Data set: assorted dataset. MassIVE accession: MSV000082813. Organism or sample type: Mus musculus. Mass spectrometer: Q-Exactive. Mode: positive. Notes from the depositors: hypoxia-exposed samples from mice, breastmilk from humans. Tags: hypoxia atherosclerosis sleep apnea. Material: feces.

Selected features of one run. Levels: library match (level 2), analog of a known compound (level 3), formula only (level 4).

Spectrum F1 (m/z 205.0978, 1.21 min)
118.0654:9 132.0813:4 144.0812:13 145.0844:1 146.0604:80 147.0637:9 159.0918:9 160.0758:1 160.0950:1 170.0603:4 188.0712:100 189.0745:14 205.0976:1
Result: Assigned ions: 188.0712 C11H10NO2+, 146.0604 C9H8NO+, 144.0812 C10H10N+. Neutral formula C11H12N2O2 ([M+H]+); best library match Tryptophan, SMILES NC(Cc1c[nH]c2ccccc12)C(=O)O. The isomer O=C(O)CNCc1c[nH]c2ccccc12 fits about as well.

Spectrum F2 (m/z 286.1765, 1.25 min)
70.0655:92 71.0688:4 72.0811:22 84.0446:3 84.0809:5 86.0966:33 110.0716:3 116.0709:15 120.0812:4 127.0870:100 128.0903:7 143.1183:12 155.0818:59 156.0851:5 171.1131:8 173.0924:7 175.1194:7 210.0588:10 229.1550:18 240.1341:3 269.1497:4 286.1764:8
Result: Fragments: 229.1550 C11H21N2O3+, 155.0818 C7H11N2O2+, 127.0870 C6H11N2O+, 86.0966 C5H12N+, 72.0811 C4H10N+, 70.0655 C4H8N+. Likely formula C13H23N3O4 ([M+H]+, ion C13H24N3O4+).
Candidates for C13H23N3O4 [M+H]+, with the chance of each: Gly-Pro-Ile, CCC(C)C(NC(=O)C1CCCN1C(=O)CN)C(=O)O (15%); Gly-Pro-Leu, CC(C)CC(NC(=O)C1CCCN1C(=O)CN)C(=O)O (10%); other (75%)

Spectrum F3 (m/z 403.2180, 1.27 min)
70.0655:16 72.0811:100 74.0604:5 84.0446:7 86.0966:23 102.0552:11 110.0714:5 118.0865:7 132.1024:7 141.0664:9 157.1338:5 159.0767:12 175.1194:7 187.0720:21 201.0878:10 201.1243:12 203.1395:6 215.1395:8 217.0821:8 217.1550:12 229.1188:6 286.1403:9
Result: Peaks explained: 187.0720 C7H11N2O4+, 86.0966 C5H12N+, 72.0811 C4H10N+. Likely formula C17H30N4O7 ([M+H]+, ion C17H31N4O7+). Class: Polypeptides.

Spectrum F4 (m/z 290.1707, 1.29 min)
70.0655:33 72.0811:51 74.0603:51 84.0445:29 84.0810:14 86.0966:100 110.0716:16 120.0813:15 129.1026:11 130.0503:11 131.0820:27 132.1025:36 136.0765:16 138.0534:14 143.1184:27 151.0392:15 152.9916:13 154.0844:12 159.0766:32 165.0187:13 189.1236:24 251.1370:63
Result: Fragment formulas: 132.1025 C6H14NO2+, 86.0966 C5H12N+, 74.0603 C3H8NO+, 72.0811 C4H10N+. Likely formula C12H23N3O5 ([M+H]+, ion C12H24N3O5+).
Candidates for C12H23N3O5 [M+H]+, with the chance of each: Thr-Gly-Ile, CCC(C)C(NC(=O)CNC(=O)C(N)C(C)O)C(=O)O (24%); other (76%)

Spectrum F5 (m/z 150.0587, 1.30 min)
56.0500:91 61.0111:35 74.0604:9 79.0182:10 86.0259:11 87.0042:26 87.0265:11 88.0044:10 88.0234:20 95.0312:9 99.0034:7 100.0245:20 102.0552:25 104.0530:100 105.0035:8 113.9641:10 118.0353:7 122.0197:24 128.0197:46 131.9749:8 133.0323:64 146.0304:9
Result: Fragment formulas: 133.0323 C5H9O2S+, 104.0530 C4H10NS+, 102.0552 C4H8NO2+, 87.0265 C4H7S+, 61.0111 C2H5S+, 56.0500 C3H6N+. Methionine, CSCCC(N)C(=O)O; C5H11NO2S, [M+H]+. No standard was run. Class: Carboxylic acids and derivatives.
Candidates for C5H11NO2S [M+H]+, with the chance of each: Methionine, CSCCC(N)C(=O)O (95%); other (5%)

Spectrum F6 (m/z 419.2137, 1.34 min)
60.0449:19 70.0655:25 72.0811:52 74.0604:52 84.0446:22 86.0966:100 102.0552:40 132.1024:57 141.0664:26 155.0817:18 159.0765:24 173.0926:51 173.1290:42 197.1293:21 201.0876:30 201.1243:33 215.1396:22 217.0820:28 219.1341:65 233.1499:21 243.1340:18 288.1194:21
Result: Peaks explained: 219.1341 C9H19N2O4+, 132.1024 C6H14NO2+, 86.0966 C5H12N+. Likely formula C17H30N4O8 ([M+H]+, ion C17H31N4O8+). Class: Polypeptides.

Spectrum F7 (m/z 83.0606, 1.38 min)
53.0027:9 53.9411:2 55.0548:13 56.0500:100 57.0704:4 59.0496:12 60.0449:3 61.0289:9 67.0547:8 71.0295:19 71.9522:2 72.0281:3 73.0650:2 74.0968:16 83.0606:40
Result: Likely formula C4H6N2 ([M+H]+, ion C4H7N2+).
Candidates for C4H6N2 [M+H]+, with the chance of each: Fomepizole, Cc1cn[nH]c1 (32%); 4-methylimidazole, Cc1cnc[nH]1 (6%); other (62%)

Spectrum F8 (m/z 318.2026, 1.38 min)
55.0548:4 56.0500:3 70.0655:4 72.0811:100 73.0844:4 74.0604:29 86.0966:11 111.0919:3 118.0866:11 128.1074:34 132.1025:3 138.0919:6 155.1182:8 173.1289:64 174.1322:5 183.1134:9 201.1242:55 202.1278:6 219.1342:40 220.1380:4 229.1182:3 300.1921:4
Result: Assigned ions: 219.1342 C9H19N2O4+, 201.1242 C9H17N2O3+, 173.1289 C8H17N2O2+, 72.0811 C4H10N+. Likely formula C14H27N3O5 ([M+H]+, ion C14H28N3O5+).
Candidates for C14H27N3O5 [M+H]+, with the chance of each: Val-Thr-Val, CC(C)C(N)C(=O)NC(C(=O)NC(C(=O)O)C(C)C)C(C)O (49%); other (51%)

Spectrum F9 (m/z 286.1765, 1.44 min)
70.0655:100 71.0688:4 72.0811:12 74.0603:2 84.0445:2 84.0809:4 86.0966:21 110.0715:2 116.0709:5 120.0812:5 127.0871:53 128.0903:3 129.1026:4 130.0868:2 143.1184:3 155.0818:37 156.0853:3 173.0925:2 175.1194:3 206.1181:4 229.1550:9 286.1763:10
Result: Peaks explained: 155.0818 C7H11N2O2+, 127.0871 C6H11N2O+, 86.0966 C5H12N+, 70.0655 C4H8N+. Likely formula C13H23N3O4 ([M+H]+, ion C13H24N3O4+).
Candidates for C13H23N3O4 [M+H]+, with the chance of each: Gly-Pro-Ile, CCC(C)C(NC(=O)C1CCCN1C(=O)CN)C(=O)O (16%); Gly-Pro-Leu, CC(C)CC(NC(=O)C1CCCN1C(=O)CN)C(=O)O (10%); other (74%)

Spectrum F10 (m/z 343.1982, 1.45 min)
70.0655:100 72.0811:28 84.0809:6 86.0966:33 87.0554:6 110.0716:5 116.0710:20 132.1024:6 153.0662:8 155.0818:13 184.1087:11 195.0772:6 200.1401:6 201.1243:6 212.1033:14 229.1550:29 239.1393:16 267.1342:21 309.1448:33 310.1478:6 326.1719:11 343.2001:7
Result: Likely formula C15H26N4O5 ([M+H]+, ion C15H27N4O5+). Class: Carboxylic acids and derivatives.
Candidates for C15H26N4O5 [M+H]+, with the chance of each: Asn-Ile-Pro, CCC(C)C(NC(=O)C(N)CC(N)=O)C(=O)N1CCCC1C(=O)O (12%); Asn-Leu-Pro, CC(C)CC(NC(=O)C(N)CC(N)=O)C(=O)N1CCCC1C(=O)O (5%); other (83%)

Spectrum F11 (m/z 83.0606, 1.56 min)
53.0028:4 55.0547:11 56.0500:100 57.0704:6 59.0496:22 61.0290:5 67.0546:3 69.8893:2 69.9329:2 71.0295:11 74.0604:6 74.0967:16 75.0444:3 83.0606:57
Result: Likely formula C4H6N2 ([M+H]+, ion C4H7N2+).
Candidates for C4H6N2 [M+H]+, with the chance of each: Fomepizole, Cc1cn[nH]c1 (32%); 4-methylimidazole, Cc1cnc[nH]1 (6%); other (62%)

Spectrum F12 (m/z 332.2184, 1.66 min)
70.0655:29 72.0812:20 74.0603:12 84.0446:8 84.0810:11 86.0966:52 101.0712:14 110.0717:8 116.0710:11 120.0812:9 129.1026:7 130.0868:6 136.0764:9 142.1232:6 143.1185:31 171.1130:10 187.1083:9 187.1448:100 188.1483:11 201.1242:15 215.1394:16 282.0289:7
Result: Peaks explained: 187.1448 C9H19N2O2+, 86.0966 C5H12N+. Likely formula C15H29N3O5 ([M+H]+, ion C15H30N3O5+).

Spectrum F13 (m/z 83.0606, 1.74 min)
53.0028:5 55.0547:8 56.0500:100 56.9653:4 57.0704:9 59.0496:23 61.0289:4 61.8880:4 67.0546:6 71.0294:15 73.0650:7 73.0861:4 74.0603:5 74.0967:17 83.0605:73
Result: Likely formula C4H6N2 ([M+H]+, ion C4H7N2+).
Candidates for C4H6N2 [M+H]+, with the chance of each: Fomepizole, Cc1cn[nH]c1 (32%); 4-methylimidazole, Cc1cnc[nH]1 (6%); other (62%)

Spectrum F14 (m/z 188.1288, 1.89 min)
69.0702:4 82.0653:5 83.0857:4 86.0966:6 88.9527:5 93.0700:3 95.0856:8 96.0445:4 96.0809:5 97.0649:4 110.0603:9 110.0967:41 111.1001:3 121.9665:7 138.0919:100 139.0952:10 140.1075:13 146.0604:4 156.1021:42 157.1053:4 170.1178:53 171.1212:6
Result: Main product ions: 170.1178 C9H16NO2+, 156.1021 C8H14NO2+, 138.0919 C8H12NO+. Likely formula C9H17NO3 ([M+H]+, ion C9H18NO3+).

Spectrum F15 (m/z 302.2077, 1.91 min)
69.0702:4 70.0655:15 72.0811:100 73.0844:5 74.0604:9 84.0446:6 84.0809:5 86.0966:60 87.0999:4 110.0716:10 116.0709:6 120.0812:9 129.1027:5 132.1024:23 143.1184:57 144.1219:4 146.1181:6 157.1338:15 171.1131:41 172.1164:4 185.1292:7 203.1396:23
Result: Fragments: 86.0966 C5H12N+, 72.0811 C4H10N+. Likely formula C14H27N3O4 ([M+H]+, ion C14H28N3O4+).
Candidates for C14H27N3O4 [M+H]+, with the chance of each: Ala-Ile-Val, CCC(C)C(NC(=O)C(C)N)C(=O)NC(C(=O)O)C(C)C (8%); Ala-Val-Ile, CCC(C)C(NC(=O)C(NC(=O)C(C)N)C(C)C)C(=O)O (7%); other (85%)

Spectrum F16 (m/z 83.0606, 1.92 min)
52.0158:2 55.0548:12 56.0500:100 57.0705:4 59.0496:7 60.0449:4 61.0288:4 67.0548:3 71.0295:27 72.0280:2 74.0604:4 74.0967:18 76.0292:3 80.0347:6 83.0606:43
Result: Likely formula C4H6N2 ([M+H]+, ion C4H7N2+).
Candidates for C4H6N2 [M+H]+, with the chance of each: Fomepizole, Cc1cn[nH]c1 (32%); 4-methylimidazole, Cc1cnc[nH]1 (6%); other (62%)

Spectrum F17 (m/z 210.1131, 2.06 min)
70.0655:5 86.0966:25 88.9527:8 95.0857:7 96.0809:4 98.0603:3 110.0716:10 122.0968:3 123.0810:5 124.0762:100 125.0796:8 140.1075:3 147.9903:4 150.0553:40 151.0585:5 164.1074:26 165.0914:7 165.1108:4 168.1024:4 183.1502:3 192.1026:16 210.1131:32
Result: Fragment formulas: 164.1074 C10H14NO+, 150.0553 C8H8NO2+, 124.0762 C7H10NO+. Likely formula C11H15NO3 ([M+H]+, ion C11H16NO3+).

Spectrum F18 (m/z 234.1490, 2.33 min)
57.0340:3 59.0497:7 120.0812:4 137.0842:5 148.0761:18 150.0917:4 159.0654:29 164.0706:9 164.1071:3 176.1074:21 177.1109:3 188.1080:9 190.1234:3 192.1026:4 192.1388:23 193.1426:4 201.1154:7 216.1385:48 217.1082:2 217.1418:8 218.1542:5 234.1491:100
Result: Fragments: 216.1385 C14H18NO+, 192.1388 C12H18NO+, 176.1074 C11H14NO+, 148.0761 C9H10NO+. Composition C14H20NO2+; not identified further.

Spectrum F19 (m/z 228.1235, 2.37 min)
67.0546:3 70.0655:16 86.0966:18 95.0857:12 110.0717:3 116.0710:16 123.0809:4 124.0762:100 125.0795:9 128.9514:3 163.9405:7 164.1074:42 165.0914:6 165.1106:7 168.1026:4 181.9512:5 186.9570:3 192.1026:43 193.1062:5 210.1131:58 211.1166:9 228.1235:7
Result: Main product ions: 210.1131 C11H16NO3+, 192.1026 C11H14NO2+, 164.1074 C10H14NO+, 124.0762 C7H10NO+. Composition C11H18NO4+; not identified further.

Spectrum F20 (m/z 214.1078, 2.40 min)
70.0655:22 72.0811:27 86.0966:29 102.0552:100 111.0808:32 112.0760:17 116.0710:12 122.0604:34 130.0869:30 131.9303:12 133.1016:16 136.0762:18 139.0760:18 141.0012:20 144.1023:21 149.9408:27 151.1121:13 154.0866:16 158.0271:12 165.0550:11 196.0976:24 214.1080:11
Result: Main product ions: 122.0604 C7H8NO+, 111.0808 C7H11O+, 102.0552 C4H8NO2+. Composition C10H16NO4+; not identified further.

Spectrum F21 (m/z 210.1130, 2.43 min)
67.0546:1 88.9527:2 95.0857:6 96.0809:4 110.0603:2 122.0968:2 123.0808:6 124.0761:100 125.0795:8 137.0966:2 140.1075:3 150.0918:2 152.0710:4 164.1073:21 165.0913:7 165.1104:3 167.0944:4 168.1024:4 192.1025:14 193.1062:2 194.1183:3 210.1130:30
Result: Peaks explained: 192.1025 C11H14NO2+, 165.0913 C10H13O2+, 164.1073 C10H14NO+, 124.0761 C7H10NO+, 123.0808 C8H11O+, 95.0857 C7H11+. Composition C11H16NO3+; not identified further.

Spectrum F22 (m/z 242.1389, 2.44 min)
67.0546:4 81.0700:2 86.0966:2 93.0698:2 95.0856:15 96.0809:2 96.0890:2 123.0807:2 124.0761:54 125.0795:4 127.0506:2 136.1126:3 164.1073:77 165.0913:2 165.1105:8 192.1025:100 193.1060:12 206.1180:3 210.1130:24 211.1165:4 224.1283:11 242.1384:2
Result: Fragment formulas: 210.1130 C11H16NO3+, 192.1025 C11H14NO2+, 164.1073 C10H14NO+, 124.0761 C7H10NO+. Likely formula C12H19NO4 ([M+H]+, ion C12H20NO4+).

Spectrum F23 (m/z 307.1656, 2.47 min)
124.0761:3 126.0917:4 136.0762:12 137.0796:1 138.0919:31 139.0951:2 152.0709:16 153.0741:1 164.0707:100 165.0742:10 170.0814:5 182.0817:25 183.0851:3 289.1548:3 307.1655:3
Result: Fragment formulas: 164.0707 C9H10NO2+, 138.0919 C8H12NO+. Composition C16H23N2O4+; not identified further.

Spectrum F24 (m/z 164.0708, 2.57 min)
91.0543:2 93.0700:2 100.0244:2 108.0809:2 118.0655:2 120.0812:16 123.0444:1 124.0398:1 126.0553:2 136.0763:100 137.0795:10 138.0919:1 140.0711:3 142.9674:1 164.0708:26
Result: Composition C9H10NO2+; not identified further.

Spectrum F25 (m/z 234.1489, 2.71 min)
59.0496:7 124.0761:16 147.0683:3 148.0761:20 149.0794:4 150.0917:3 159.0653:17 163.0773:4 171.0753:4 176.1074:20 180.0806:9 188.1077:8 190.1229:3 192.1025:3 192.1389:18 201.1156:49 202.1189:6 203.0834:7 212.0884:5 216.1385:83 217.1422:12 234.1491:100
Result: Main product ions: 216.1385 C14H18NO+, 148.0761 C9H10NO+. Composition C14H20NO2+; not identified further.
